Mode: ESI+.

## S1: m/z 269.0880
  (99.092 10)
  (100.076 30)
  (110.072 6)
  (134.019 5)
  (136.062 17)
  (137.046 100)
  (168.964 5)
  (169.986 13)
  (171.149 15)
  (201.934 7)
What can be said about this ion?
Composition C10H13N4O5+; not identified further. Confidence 0.97. Retention 0.5 min. CE 35.
Possible structures for C10H12N4O5 [M+H]+ (probability): Allopurinol riboside, OCC1OC(n2ncc3c(O)ncnc32)C(O)C1O, p=26%; Inosine, O=c1nc[nH]c2c1ncn2C1OC(CO)C(O)C1O, p=13%; O=c1ncn(C2OC(CO)C(O)C2O)c2nc[nH]c12, p=4%; other, p=57%
Assigned peaks: 137.046 C5H5N4O+; 110.072 C5H8N3+; 100.076 C5H10NO+

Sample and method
Organism or sample type: Homo sapiens
Acquired on: Thermo LTQ XL
Study design: Lipidomic profiling of lung tissue from non-small cell lung cancer patients (adenocarcinoma and squamous cell carcinoma) to find discriminant lipids. Tumor tissue was compared with paired adjacent and distant normal tissue, with discovery and validation sets.
Sample: material: lung tissue; chromatography: Reversed phase; ACQUITY UPLC BEH C18 (50 x 2.1mm,1.7um)
Data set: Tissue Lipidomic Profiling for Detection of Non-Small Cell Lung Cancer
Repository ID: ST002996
